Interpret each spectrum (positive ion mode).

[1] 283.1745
# Strong [> 25 %]
89.0597 [C4H9O2+], 133.0860 [C6H13O3+]
# Weak [≤ 25 %]
73.0287, 87.0440 [C4H7O2+], 107.0702, 177.1125 [C8H17O4+], 195.1227 [C8H19O5+], 239.1488 [C10H23O6+], 283.1749 [C12H27O7+ precursor]
Best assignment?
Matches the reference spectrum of Hexaethylene glycol. Formula C12H26O7, ion [M+H]+, structure OCCOCCOCCOCCOCCOCCO. Regioisomers cannot be ruled out by MS2. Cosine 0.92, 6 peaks. tR 166 s.

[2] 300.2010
# Strong [> 25 %]
89.0598 [C4H9O2+], 133.0859 [C6H13O3+], 283.1746 [C12H27O7+]
# Weak [≤ 25 %]
87.0441 [C4H7O2+], 177.1122, 239.1493 [C10H23O6+], 284.1784
What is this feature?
C12H26O7, seen as [M+NH4]+; assigned to Hexaethylene glycol, OCCOCCOCCOCCOCCOCCO. tR 166 s.
Ranked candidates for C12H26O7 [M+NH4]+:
- 0.95 Hexaethylene glycol, OCCOCCOCCOCCOCCOCCO
- 0.05 none of these

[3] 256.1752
# Strong [> 25 %]
89.0597 [C4H9O2+], 133.0859 [C6H13O3+], 239.1487 [C10H23O6+]
# Weak [≤ 25 %]
87.0441 [C4H7O2+], 151.0968 [C6H15O4+], 177.1123 [C8H17O4+], 195.1227 [C8H19O5+]
Identity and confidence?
C10H22O6, seen as [M+NH4]+; assigned to pentaethylene glycol, OCCOCCOCCOCCOCCO. tR 167 s.
Ranked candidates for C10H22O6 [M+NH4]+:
- 0.91 pentaethylene glycol, OCCOCCOCCOCCOCCO
- 0.09 none of these

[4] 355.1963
# Strong [> 25 %]
73.0287 [C3H5O2+], 89.0597 [C4H9O2+], 133.0859 [C6H13O3+]
# Weak [≤ 25 %]
87.0444 [C4H7O2+], 117.0548 [C5H9O3+], 177.1122 [C8H17O4+], 283.1740, 308.8984, 327.2008 [C14H31O8+]
Which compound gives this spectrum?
Ion C15H31O9+, likely [M+H]+ of C15H30O9; structure open. tR 169 s.
Ranked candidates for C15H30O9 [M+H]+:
- 0.22 O=COCCOCCOCCOCCOCCOCCOCCO (in silico)
- 0.78 none of these

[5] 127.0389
# Strong [> 25 %]
81.0336 [C5H5O+], 109.0284 [C6H5O2+]
# Weak [≤ 25 %]
84.9598, 110.0317, 127.0390 [C6H7O3+ precursor]
What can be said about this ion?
The ion is C6H7O3+. tR 169 s.

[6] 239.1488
# Strong [> 25 %]
89.0597 [C4H9O2+], 133.0859 [C6H13O3+]
# Weak [≤ 25 %]
73.0287 [C3H5O2+], 87.0440 [C4H7O2+], 107.0701, 151.0965 [C6H15O4+], 177.1121, 195.1227 [C8H19O5+], 239.1490 [C10H23O6+ precursor]
What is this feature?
The ion is C10H23O6+. Possibly formed in the source. tR 175 s.

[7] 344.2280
# Strong [> 25 %]
89.0597 [C4H9O2+], 133.0860 [C6H13O3+], 327.2009 [C14H31O8+]
# Weak [≤ 25 %]
177.1120 [C8H17O4+], 194.9406, 212.9517, 217.9565, 256.8821, 328.2044
What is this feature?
C14H30O8, seen as [M+NH4]+; assigned to heptaethylene glycol, OCCOCCOCCOCCOCCOCCOCCO. Class: Organooxygen compounds. tR 176 s.
Ranked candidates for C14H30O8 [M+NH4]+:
- 0.95 heptaethylene glycol, OCCOCCOCCOCCOCCOCCOCCO
- 0.05 none of these

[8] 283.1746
# Strong [> 25 %]
89.0597 [C4H9O2+], 133.0859 [C6H13O3+]
# Weak [≤ 25 %]
73.0287, 87.0440 [C4H7O2+], 177.1126 [C8H17O4+], 239.1489 [C10H23O6+], 283.1747 [C12H27O7+ precursor]
Best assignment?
Hexaethylene glycol, C12H26O7, [M+H]+, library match (level 2). SMILES OCCOCCOCCOCCOCCOCCO A positional isomer or stereoisomer could give the same spectrum. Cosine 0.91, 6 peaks. tR 177 s.

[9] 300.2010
# Strong [> 25 %]
89.0597 [C4H9O2+], 133.0859 [C6H13O3+], 283.1746 [C12H27O7+]
# Weak [≤ 25 %]
87.0441 [C4H7O2+], 177.1121, 195.1223, 239.1491 [C10H23O6+], 284.1783
Best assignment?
C12H26O7, seen as [M+NH4]+; assigned to Hexaethylene glycol, OCCOCCOCCOCCOCCOCCO. Class: Organooxygen compounds. tR 177 s.
Ranked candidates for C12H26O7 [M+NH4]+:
- 0.95 Hexaethylene glycol, OCCOCCOCCOCCOCCOCCO
- 0.05 none of these

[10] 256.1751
# Strong [> 25 %]
89.0597 [C4H9O2+], 133.0859 [C6H13O3+], 239.1489 [C10H23O6+]
# Weak [≤ 25 %]
87.0439 [C4H7O2+], 151.0964 [C6H15O4+], 177.1124 [C8H17O4+], 195.1223 [C8H19O5+], 240.1523
Identity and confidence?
C10H22O6, seen as [M+NH4]+; assigned to pentaethylene glycol, OCCOCCOCCOCCOCCO. tR 178 s.
Ranked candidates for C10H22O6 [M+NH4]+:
- 0.91 pentaethylene glycol, OCCOCCOCCOCCOCCO
- 0.09 none of these

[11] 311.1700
# Strong [> 25 %]
73.0286 [C3H5O2+], 89.0597 [C4H9O2+], 133.0859 [C6H13O3+]
# Weak [≤ 25 %]
87.0441, 108.0444, 156.0112, 156.0764, 177.1123 [C8H17O4+], 239.1483 [C10H23O6+], 240.1017, 266.0802, 283.1752 [C12H27O7+], 284.0920
Which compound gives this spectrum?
Ion C13H27O8+, likely [M+H]+ of C13H26O8; structure open. Class: Carboxylic acids and derivatives. tR 180 s.
Ranked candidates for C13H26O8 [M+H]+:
- 0.57 O=COCCOCCOCCOCCOCCOCCO
- 0.03 O=C(O)CCOCCOCCOCCOCCOCCO
- 0.40 none of these

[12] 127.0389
# Strong [> 25 %]
81.0336 [C5H5O+], 109.0284 [C6H5O2+]
# Weak [≤ 25 %]
84.9598, 110.0317, 127.0389 [C6H7O3+ precursor]
What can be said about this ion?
The ion is C6H7O3+. tR 180 s.

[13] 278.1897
# Strong [> 25 %]
91.0542 [C7H7+ benzyl/tropylium], 105.0699 [C8H9+], 233.1325 [C18H17+], 278.1899 [C20H24N+ precursor]
# Weak [≤ 25 %]
58.0655 [C3H8N+ dimethyliminium], 84.0809 [C5H10N+], 117.0699 [C9H9+], 129.0698 [C10H9+], 155.0856 [C12H11+], 178.0777, 179.0856 [C14H11+], 191.0855 [C15H11+], 192.0895, 193.1009 [C15H13+], 204.0931, 205.1012 [C16H13+], 218.1091 [C17H14+•], 234.1359
What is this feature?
Putatively Amitriptyline (C20H23N, [M+H]+): CN(C)CCC=C1c2ccccc2CCc2ccccc21 Isomers are not excluded. tR 182 s.

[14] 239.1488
# Strong [> 25 %]
89.0598 [C4H9O2+], 133.0860 [C6H13O3+]
# Weak [≤ 25 %]
59.0496 [C3H7O+], 73.0287 [C3H5O2+], 87.0442 [C4H7O2+], 105.0336 [C7H5O+], 107.0707, 151.0969, 163.0755, 177.1126 [C8H17O4+], 195.1230 [C8H19O5+], 239.1494 [C10H23O6+ precursor]
Which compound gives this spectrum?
The ion is C10H23O6+. Possibly formed in the source. tR 185 s.

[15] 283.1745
# Strong [> 25 %]
89.0598 [C4H9O2+], 133.0860 [C6H13O3+]
# Weak [≤ 25 %]
73.0287, 87.0441 [C4H7O2+], 151.0968 [C6H15O4+], 177.1126 [C8H17O4+], 239.1492 [C10H23O6+], 283.1744 [C12H27O7+ precursor]
Which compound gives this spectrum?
Hexaethylene glycol, C12H26O7, [M+H]+, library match (level 2). SMILES C(COCCOCCO)OCCOCCOCCO. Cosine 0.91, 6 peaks. tR 187 s.

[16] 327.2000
# Strong [> 25 %]
89.0598 [C4H9O2+], 133.0860 [C6H13O3+]
# Weak [≤ 25 %]
73.0287 [C3H5O2+], 87.0441 [C4H7O2+], 177.1122 [C8H17O4+], 283.1749 [C12H27O7+], 300.0859, 327.2015 [C14H31O8+ precursor]
Which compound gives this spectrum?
The ion is C14H31O8+. tR 188 s.

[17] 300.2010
# Strong [> 25 %]
89.0598 [C4H9O2+], 133.0860 [C6H13O3+], 283.1747 [C12H27O7+]
# Weak [≤ 25 %]
87.0442 [C4H7O2+], 177.1123, 195.1228 [C8H19O5+], 284.1786
Annotation?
C12H26O7, seen as [M+NH4]+; assigned to Hexaethylene glycol, OCCOCCOCCOCCOCCOCCO. Class: Organooxygen compounds. tR 188 s.
Ranked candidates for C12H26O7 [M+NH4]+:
- 0.95 Hexaethylene glycol, OCCOCCOCCOCCOCCOCCO
- 0.05 none of these

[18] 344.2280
# Strong [> 25 %]
89.0598 [C4H9O2+], 133.0860 [C6H13O3+], 327.2012 [C14H31O8+]
# Weak [≤ 25 %]
87.0441, 177.1122 [C8H17O4+]
Which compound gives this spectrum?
C14H30O8, seen as [M+NH4]+; assigned to heptaethylene glycol, OCCOCCOCCOCCOCCOCCOCCO. tR 188 s.
Ranked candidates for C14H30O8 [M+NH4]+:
- 0.96 heptaethylene glycol, OCCOCCOCCOCCOCCOCCOCCO
- 0.04 none of these

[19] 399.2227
# Strong [> 25 %]
73.0287 [C3H5O2+], 89.0598 [C4H9O2+], 133.0861 [C6H13O3+]
# Weak [≤ 25 %]
57.0703 [C4H9+], 71.0861 [C5H11+], 80.9481, 111.0440 [C6H7O2+], 147.0653 [C6H11O4+], 177.1123 [C8H17O4+], 327.2007 [C14H31O8+]
Annotation?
Ion C17H35O10+, likely [M+H]+ of C17H34O10; structure open. tR 189 s.
Ranked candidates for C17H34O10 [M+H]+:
- 0.17 O=COCCOCCOCCOCCOCCOCCOCCOCCO (in silico)
- 0.15 O=C(O)CCOCCOCCOCCOCCOCCOCCOCCO
- 0.68 none of these

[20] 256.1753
# Strong [> 25 %]
89.0598 [C4H9O2+], 133.0860 [C6H13O3+], 239.1490 [C10H23O6+]
# Weak [≤ 25 %]
87.0441 [C4H7O2+], 151.0964 [C6H15O4+], 177.1124 [C8H17O4+]
Annotation?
C10H22O6, seen as [M+NH4]+; assigned to pentaethylene glycol, OCCOCCOCCOCCOCCO. tR 190 s.
Ranked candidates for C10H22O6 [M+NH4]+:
- 0.91 pentaethylene glycol, OCCOCCOCCOCCOCCO
- 0.09 none of these

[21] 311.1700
# Strong [> 25 %]
73.0287 [C3H5O2+], 89.0598 [C4H9O2+], 133.0859 [C6H13O3+]
# Weak [≤ 25 %]
80.9479, 87.0440 [C4H7O2+], 108.0444, 156.0115, 156.0769, 177.1120 [C8H17O4+], 195.1222 [C8H19O5+], 239.1492 [C10H23O6+], 283.1756 [C12H27O7+]
What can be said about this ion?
Ion C13H27O8+, likely [M+H]+ of C13H26O8; structure open. tR 191 s.
Ranked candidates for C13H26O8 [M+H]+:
- 0.57 O=COCCOCCOCCOCCOCCOCCO
- 0.03 O=C(O)CCOCCOCCOCCOCCOCCO
- 0.40 none of these

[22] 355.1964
# Strong [> 25 %]
73.0287 [C3H5O2+], 89.0598 [C4H9O2+], 133.0860 [C6H13O3+]
# Weak [≤ 25 %]
87.0443 [C4H7O2+], 177.1122, 283.1738, 308.8995
What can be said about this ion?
Ion C15H31O9+, likely [M+H]+ of C15H30O9; structure open. Class: Carboxylic acids and derivatives. tR 191 s.
Ranked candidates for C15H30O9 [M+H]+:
- 0.22 O=COCCOCCOCCOCCOCCOCCOCCO (in silico)
- 0.78 none of these

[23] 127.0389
# Strong [> 25 %]
81.0336 [C5H5O+], 109.0284 [C6H5O2+]
# Weak [≤ 25 %]
84.9598, 110.0316, 127.0390 [C6H7O3+ precursor]
Which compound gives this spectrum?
The ion is C6H7O3+. tR 192 s.

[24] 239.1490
# Strong [> 25 %]
89.0598 [C4H9O2+], 133.0860 [C6H13O3+]
# Weak [≤ 25 %]
73.0287 [C3H5O2+], 87.0441 [C4H7O2+], 107.0707, 151.0968 [C6H15O4+], 177.1118 [C8H17O4+], 195.1229 [C8H19O5+], 239.1488 [C10H23O6+ precursor]
Annotation?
The ion is C10H23O6+. Possibly formed in the source. tR 196 s.

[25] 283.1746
# Strong [> 25 %]
89.0598 [C4H9O2+], 133.0860 [C6H13O3+]
# Weak [≤ 25 %]
73.0287, 87.0441 [C4H7O2+], 177.1122 [C8H17O4+], 239.1491 [C10H23O6+], 283.1753 [C12H27O7+ precursor]
Identity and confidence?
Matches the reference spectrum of Hexaethylene glycol. Formula C12H26O7, ion [M+H]+, structure OCCOCCOCCOCCOCCOCCO. A positional isomer or stereoisomer could give the same spectrum. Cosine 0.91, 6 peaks. tR 198 s.

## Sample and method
Instrument: Q Exactive
Preparation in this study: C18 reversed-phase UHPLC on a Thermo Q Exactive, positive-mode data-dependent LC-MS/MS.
Material: standard mix
Method: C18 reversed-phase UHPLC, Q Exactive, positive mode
Run type: standard
Project: EMP 500 Metabolomics
